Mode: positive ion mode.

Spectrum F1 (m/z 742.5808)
strong (>30%): 725.585 724.570 [C42H78NO8+] 562.520 [C36H68NO3+] 262.254 [C18H32N+]
medium (5-30%): 739.560 737.495 726.587 563.520 [C40H67O+] 544.508 [C36H66NO2+] 532.513 337.108 325.225 280.261 263.256 250.253 [C17H32N+] 233.174 [C12H25O4+] 175.133 [C9H19O3+] 157.119 117.092 115.075 [C6H11O2+] 101.094 87.044 [C4H7O2+]
Call: C42H80NO9+; most likely C42H79NO9 as [M+H]+. No structure assigned. Class: Sphingolipids. Confidence 0.96. Retention 9.1 min.

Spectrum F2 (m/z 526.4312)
strong (>30%): 526.431 [C27H60NO8+ precursor] 510.407 509.405 [C27H57O8+] 89.059
medium (5-30%): 327.200 [C14H31O8+] 315.290 221.141 177.114 133.086 99.117 [C7H15+] 85.101 [C6H13+]
weak (<5%): 516.327 511.412 509.305 465.377 328.210 271.264 265.167 127.148 [C9H19+] 124.081 117.093 113.132
Call: Composition C27H60NO8+; not identified further. Class: Organooxygen compounds. Confidence 0.92. Retention 6.5 min.

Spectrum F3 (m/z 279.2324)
strong (>30%): 279.232 [C18H31O2+ precursor] 153.128 [C10H17O+]
medium (5-30%): 261.221 [C18H29O+] 251.237 [C17H31O+] 233.224 151.149 149.097 141.126 137.134 135.118 135.080 [C9H11O+] 123.115 109.101 [C8H13+] 107.085 [C8H11+] 95.086 [C7H11+] 83.085 [C6H11+] 81.069 79.054 [C6H7+]
weak (<5%): 262.225 181.159 [C12H21O+] 137.098 93.070 [C7H9+]
Call: Composition C18H31O2+; not identified further. Confidence 1.00. Retention 6.3 min.

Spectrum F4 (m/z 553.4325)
strong (>30%): 553.432 [C29H61O9+ precursor] 371.228 [C16H35O9+] 177.113 [C8H17O4+] 133.086 [C6H13O3+] 89.060 [C4H9O2+]
medium (5-30%): 372.233 327.204 315.290 [C19H39O3+] 283.178 271.263 [C17H35O2+] 265.166 227.239 221.139 [C10H21O5+] 183.211 [C13H27+] 134.090 117.091 [C6H13O2+] 113.132 [C8H17+] 99.117 [C7H15+] 85.101 [C6H13+]
weak (<5%): 184.216 178.115 161.117 [C8H17O3+]
Call: C29H61O9+; most likely C29H60O9 as [M+H]+. No structure assigned. Class: Organooxygen compounds. Confidence 0.98. Retention 6.8 min.
Possible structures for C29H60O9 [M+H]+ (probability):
  CCCCCCCCCCCCCOCCOCCOCCOCCOCCOCCOCCOCCO 36%
  CC(C)CCCCCCCCCCOCCOCCOCCOCCOCCOCCOCCOCCO 5%
  none of these 59%

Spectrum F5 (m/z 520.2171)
strong (>30%): 149.059 [C9H9O2+]
medium (5-30%): 520.213 [C26H34NO10+ precursor] 337.129 [C17H21O7+] 293.102 [C15H17O6+] 193.088 [C14H11N+•] 184.073 [C9H12O4+•] 163.076 [C10H11O2+] 150.062 105.033 [C7H5O+]
weak (<5%): 517.306 503.182 483.353 403.140 337.267 294.100 233.085 194.092 173.120 140.885 121.031
Call: C26H34NO10+; most likely C26H30O10 as [M+NH4]+. No structure assigned. Class: Benzene and substituted derivatives. Confidence 0.93. Retention 5.5 min.
Possible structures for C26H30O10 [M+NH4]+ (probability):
  O=C(CCC(=O)OCCOCCOC(=O)c1ccccc1)OCCOCCOC(=O)c1ccccc1 (in silico) 23%
  none of these 77%

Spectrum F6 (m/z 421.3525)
strong (>30%): 421.353 [C23H49O6+ precursor] 239.150 [C10H23O6+] 133.086 89.059
medium (5-30%): 271.267 240.152 227.240 221.139 195.124 [C8H19O5+] 183.210 [C13H27+] 180.993 177.112 113.133 [C8H17+] 99.119 85.101 [C6H13+]
weak (<5%): 178.119 152.994 151.098 134.089 127.146 125.133 [C9H17+] 107.069
Call: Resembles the [M+H]+ spectrum of Laureth-5 (CCCCCCCCCCCCOCCOCCOCCOCCOCCO, m/z 407.3367); the precursor differs by +CH2. Ion C23H49O6+, neutral C23H48O6. Probably one more CH2 (methylated form or homolog); the site is not known. Treat the relationship as a lead only. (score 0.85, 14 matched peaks). Retention 6.8 min.

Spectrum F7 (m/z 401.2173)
strong (>30%): 271.082 [C12H15O7+] 215.019 [C8H7O7+] 187.024 [C7H7O6+] 169.013 [C7H5O5+] 159.029 [C6H7O5+] 141.019 [C6H5O4+] 123.008
medium (5-30%): 299.150 [C15H23O6+] 243.086 [C11H15O6+] 225.077 [C11H13O5+] 216.022 197.009 188.027 183.175 [C12H23O+]
weak (<5%): 401.217 [C20H33O8+ precursor] 272.085 201.185 [C12H25O2+] 170.016 160.033 151.002 125.024 124.011
Call: C20H33O8+; most likely C20H32O8 as [M+H]+. No structure assigned. Class: Carboxylic acids and derivatives. Confidence 0.97. Retention 6.2 min.

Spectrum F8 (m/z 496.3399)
strong (>30%): 496.339 [C24H51NO7P+ precursor] 184.074 [C5H15NO4P+]
medium (5-30%): 478.322 261.112 185.078 124.999 104.107 [C5H14NO+]
weak (<5%): 489.218 478.362 478.239 463.542 425.314 267.198 265.149 231.099 227.094 223.079 207.097 199.064 150.068 109.099 81.032
Call: [M+H]+ of LPC 16:0, C24H50NO7P (rule-based lipid annotation). Retention 5.8 min.

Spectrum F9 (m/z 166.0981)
strong (>30%): 166.098 [C8H12N3O+ precursor] 124.087 [C6H10N3+]
medium (5-30%): 125.072 [C6H9N2O+]
weak (<5%): 144.002 126.092 107.059 84.045
Call: C8H12N3O+; most likely C8H11N3O as [M+H]+. No structure assigned. Class: Organonitrogen compounds. Confidence 0.98. Retention 11.0 min.
Possible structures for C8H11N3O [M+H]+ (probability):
  N-(2,5-dimethylpyrimidin-4-yl)acetamide, CC(=O)Nc1nc(C)ncc1C (in silico) 8%
  N-(2,6-dimethylpyrimidin-4-yl)acetamide, CC(=O)Nc1cc(C)nc(C)n1 (in silico) 6%
  N-(4,6-dimethylpyrimidin-2-yl)acetamide, CC(=O)Nc1nc(C)cc(C)n1 6%
  none of these 80%

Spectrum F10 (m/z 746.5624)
strong (>30%): 746.563 [C37H80NO13+ precursor]
medium (5-30%): 729.538 [C37H77O13+] 177.112 [C8H17O4+] 133.086 [C6H13O3+] 89.060 [C4H9O2+]
weak (<5%): 743.509 731.539 730.538 685.512 [C35H73O12+] 315.288 [C19H39O3+] 309.190 [C14H29O7+] 271.260 221.136 183.213 134.090 131.070 [C6H11O3+] 127.147 117.092 [C6H13O2+] 113.132 [C8H17+] 99.117 [C7H15+] 87.042 85.102 [C6H13+]
Call: C37H80NO13+; most likely C37H76O13 as [M+NH4]+. No structure assigned. Class: Organooxygen compounds. Confidence 0.95. Retention 6.6 min.
Possible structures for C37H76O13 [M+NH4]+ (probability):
  CCCCCCCCCCCCCOCCOCCOCCOCCOCCOCCOCCOCCOCCOCCOCCOCCO 34%
  CC(C)CCCCCCCCCCOCCOCCOCCOCCOCCOCCOCCOCCOCCOCCOCCOCCO 6%
  none of these 60%

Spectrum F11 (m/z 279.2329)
strong (>30%): 279.233 [C18H31O2+ precursor] 95.086 [C7H11+]
medium (5-30%): 261.227 243.209 [C18H27+] 223.167 209.151 163.112 [C11H15O+] 152.152 151.149 [C11H19+] 149.093 147.120 145.100 [C11H13+] 137.133 [C10H17+] 137.096 [C9H13O+] 135.116 [C10H15+] 127.067 123.116 [C9H15+] 121.059 110.107 109.101 [C8H13+] 96.088 81.069 [C6H9+]
Call: Composition C18H31O2+; not identified further. Confidence 0.94. Retention 5.8 min.

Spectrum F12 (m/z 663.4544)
strong (>30%): 663.455 [C42H64O4P+ precursor] 607.390 [C38H56O4P+] 551.327 [C34H48O4P+] 496.272 495.268 [C30H40O4P+] 439.205 383.141 [C22H24O4P+]
medium (5-30%): 609.402 608.396 553.342 552.333 440.207 384.143 328.083 327.078 251.044
weak (<5%): 661.468 554.372 497.261 458.300 365.146 307.109
Call: Tris(2,4-di-tert-butylphenyl)phosphate, C42H63O4P, [M+H]+, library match (level 2). SMILES CC(C)(C)c1cc(C(C)(C)C)ccc1OP(=O)(Oc1ccc(C(C)(C)C)cc1C(C)(C)C)Oc1ccc(C(C)(C)C)cc1C(C)(C)C. Belongs to Organic acids and derivatives > Organic phosphoric acids and derivatives. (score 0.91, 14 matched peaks). Retention 10.3 min.

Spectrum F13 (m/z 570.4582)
strong (>30%): 570.458 [C29H64NO9+ precursor] 553.432 [C29H61O9+]
medium (5-30%): 554.434 371.226 [C16H35O9+] 221.141 [C13H19NO2+•] 177.113 133.086 [C6H13O3+] 89.059 [C4H9O2+] 85.102 [C6H13+]
weak (<5%): 555.436 509.408 372.234 327.206 315.291 271.264 [C17H35O2+] 222.143 183.210 [C13H27+] 141.163 127.151 117.090 113.131 99.116 [C7H15+]
Call: C29H64NO9+; most likely C29H60O9 as [M+NH4]+. No structure assigned. Class: Organooxygen compounds. Confidence 0.96. Retention 6.6 min.
Possible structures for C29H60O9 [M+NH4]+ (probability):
  CCCCCCCCCCCCCOCCOCCOCCOCCOCCOCCOCCOCCO 33%
  CC(C)CCCCCCCCCCOCCOCCOCCOCCOCCOCCOCCOCCO 7%
  none of these 60%

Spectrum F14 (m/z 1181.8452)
strong (>30%): 591.427 411.363 [C29H47O+]
medium (5-30%): 592.429 429.373 [C29H49O2+] 412.367
weak (<5%): 593.432 430.377 413.371
Call: Composition C70H117O14+; not identified further. Class: Steroids and steroid derivatives. Confidence 0.92. Retention 7.2 min.

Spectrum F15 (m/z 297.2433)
strong (>30%): 279.233 [C18H31O2+] 169.124
medium (5-30%): 297.242 [C18H33O3+ precursor] 280.235 261.222 [C18H29O+] 251.236 [C17H31O+] 170.127 155.143 [C10H19O+] 137.133 [C10H17+] 127.112 [C8H15O+] 123.117 [C9H15+] 109.101 [C8H13+] 95.085 [C7H11+] 81.070 [C6H9+]
weak (<5%): 233.230 209.155 153.129 149.132 141.126 135.119 97.101 93.069 [C7H9+]
Call: Composition C18H33O3+; not identified further. Confidence 1.00. Retention 6.3 min.

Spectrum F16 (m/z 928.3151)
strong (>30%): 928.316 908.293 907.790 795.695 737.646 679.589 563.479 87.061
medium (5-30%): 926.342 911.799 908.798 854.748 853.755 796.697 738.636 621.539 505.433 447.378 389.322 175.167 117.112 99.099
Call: Unassigned. Retention 9.7 min.

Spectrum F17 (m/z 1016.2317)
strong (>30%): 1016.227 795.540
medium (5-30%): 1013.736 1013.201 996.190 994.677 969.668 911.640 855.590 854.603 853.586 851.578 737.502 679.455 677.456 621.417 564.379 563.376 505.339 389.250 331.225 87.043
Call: No confident match or formula. Retention 10.2 min.

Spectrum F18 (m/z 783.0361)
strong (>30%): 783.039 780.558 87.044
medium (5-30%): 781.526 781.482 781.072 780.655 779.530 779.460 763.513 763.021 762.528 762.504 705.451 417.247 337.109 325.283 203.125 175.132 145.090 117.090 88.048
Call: No annotation. Retention 8.9 min.

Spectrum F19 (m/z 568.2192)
strong (>30%): 341.101 [C19H17O6+] 193.087 [C14H11N+•] 149.060 [C9H9O2+]
medium (5-30%): 566.430 342.107 340.258 227.176 150.063
weak (<5%): 566.365 538.434 453.343 381.092 233.078 199.184 194.091 163.074 133.085 105.033 [C7H5O+]
Call: Composition C30H34NO10+; not identified further. Class: Benzene and substituted derivatives. Confidence 0.99. Retention 5.9 min.

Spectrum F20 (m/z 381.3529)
strong (>30%): 381.352 [C28H45+ precursor]
medium (5-30%): 173.132 [C13H17+] 161.134 159.116 [C12H15+] 157.102 [C12H13+] 147.117 [C11H15+] 145.102 [C11H13+] 133.102 131.086 [C10H11+] 95.085 [C7H11+] 81.071
weak (<5%): 315.306 [C23H39+] 261.256 [C19H33+] 241.197 213.164 [C16H21+] 163.147 [C12H19+] 160.119 146.103 123.117 [C9H15+] 109.104 107.085 [C8H11+] 97.103
Call: Composition C28H45+; not identified further. Class: Steroids and steroid derivatives. Confidence 0.97. Retention 6.8 min.

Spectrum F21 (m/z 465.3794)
strong (>30%): 465.379 [C25H53O7+ precursor] 283.176 [C12H27O7+] 177.113 133.086 89.060
medium (5-30%): 315.293 284.181 271.265 239.152 195.121 [C8H19O5+] 183.212 178.117 134.089 113.132 [C8H17+] 99.117 [C7H15+] 85.101 [C6H13+]
weak (<5%): 316.290 285.176 227.238 221.140 111.117 87.043
Call: C25H53O7+; most likely C25H52O7 as [M+H]+. No structure assigned. Confidence 0.99. Retention 6.8 min.
Possible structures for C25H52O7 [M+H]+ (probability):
  CCCCCCCCCCCCCOCCOCCOCCOCCOCCOCCO 34%
  CC(C)CCCCCCCCCCOCCOCCOCCOCCOCCOCCO 13%
  none of these 53%

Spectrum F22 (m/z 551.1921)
strong (>30%): 149.060 [C9H9O2+]
medium (5-30%): 341.105 193.086 [C11H13O3+] 150.063 105.033 [C7H5O+]
weak (<5%): 194.089 163.076
Call: C30H31O10+; most likely C30H30O10 as [M+H]+. No structure assigned. Class: Benzene and substituted derivatives. Confidence 0.98. Retention 5.9 min.
Possible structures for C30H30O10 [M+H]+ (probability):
  O=C(OCCOCCOC(=O)c1ccccc1C(=O)OCCOCCOC(=O)c1ccccc1)c1ccccc1 (in silico) 22%
  none of these 78%

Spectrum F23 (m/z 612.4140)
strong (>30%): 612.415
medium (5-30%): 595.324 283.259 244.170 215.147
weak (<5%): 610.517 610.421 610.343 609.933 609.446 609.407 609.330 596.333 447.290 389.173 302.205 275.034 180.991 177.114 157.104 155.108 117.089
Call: Unassigned. Retention 7.5 min.

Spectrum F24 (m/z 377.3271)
strong (>30%): 377.328 [C21H45O5+ precursor] 195.123 [C8H19O5+] 133.086 89.060
medium (5-30%): 196.128 183.212 177.112 151.096 [C6H15O4+] 127.148 [C9H19+] 113.134 107.070 [C4H11O3+] 99.117 [C7H15+] 85.100
weak (<5%): 271.258 227.233 195.082 135.102 133.037 125.133 97.099 90.062 89.037
Call: C21H45O5+; most likely C21H44O5 as [M+H]+. No structure assigned. Class: Organooxygen compounds. Confidence 0.99. Retention 6.7 min.
Possible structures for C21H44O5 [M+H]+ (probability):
  2-[2-[2-(2-tridecoxyethoxy)ethoxy]ethoxy]ethanol, CCCCCCCCCCCCCOCCOCCOCCOCCO 43%
  2-[2-[2-[2-(11-methyldodecoxy)ethoxy]ethoxy]ethoxy]ethanol, CC(C)CCCCCCCCCCOCCOCCOCCOCCO 5%
  none of these 52%

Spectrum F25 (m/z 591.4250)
strong (>30%): 412.367 411.363 [C29H47O+]
medium (5-30%): 591.427 [C35H59O7+ precursor] 429.374 [C29H49O2+]
weak (<5%): 589.431 430.378 413.371 393.352 [C29H45+]
Call: C35H59O7+; most likely C35H58O7 as [M+H]+. No structure assigned. Confidence 0.95. Retention 7.2 min.
Possible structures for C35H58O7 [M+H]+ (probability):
  CCC(CCC(C)C1CCC2C3C(=O)C=C4CC(OC5OC(CO)C(O)C(O)C5O)CCC4(C)C3CCC12C)C(C)C 47%
  none of these 53%

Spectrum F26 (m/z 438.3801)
strong (>30%): 421.354 [C23H49O6+] 239.149 [C10H23O6+]
medium (5-30%): 438.380 [C23H52NO6+ precursor] 422.356 133.086 89.059
weak (<5%): 423.358 271.265 240.153 227.237 195.126 183.210 177.113 85.101
Call: C23H52NO6+; most likely C23H48O6 as [M+NH4]+. No structure assigned. Class: Organooxygen compounds. Confidence 0.97. Retention 6.8 min.
Possible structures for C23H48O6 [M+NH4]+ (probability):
  2-[2-[2-[2-(2-tridecoxyethoxy)ethoxy]ethoxy]ethoxy]ethanol, CCCCCCCCCCCCCOCCOCCOCCOCCOCCO 37%
  CCCCCCCCCCC(C)COCCOCCOCCOCCOCCO (in silico) 3%
  none of these 60%

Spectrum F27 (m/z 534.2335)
strong (>30%): 307.120 [C19H17NO3+•] 149.060 [C9H9O2+]
medium (5-30%): 534.232 [C27H36NO10+ precursor] 351.144 [C18H23O7+] 308.122 193.086 [C11H13O3+] 150.063 105.033 [C7H5O+]
weak (<5%): 352.150 347.109 194.086 163.076
Call: Composition C27H36NO10+; not identified further. Class: Benzene and substituted derivatives. Confidence 0.98. Retention 5.7 min.

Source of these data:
Source: Homo sapiens
MS platform: maXis
Study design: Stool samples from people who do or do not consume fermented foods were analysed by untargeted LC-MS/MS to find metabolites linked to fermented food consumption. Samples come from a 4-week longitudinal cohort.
Material: feces
Data set: Danone fermentation study
Keywords: fecal, fermentation, fermented foods
Accession: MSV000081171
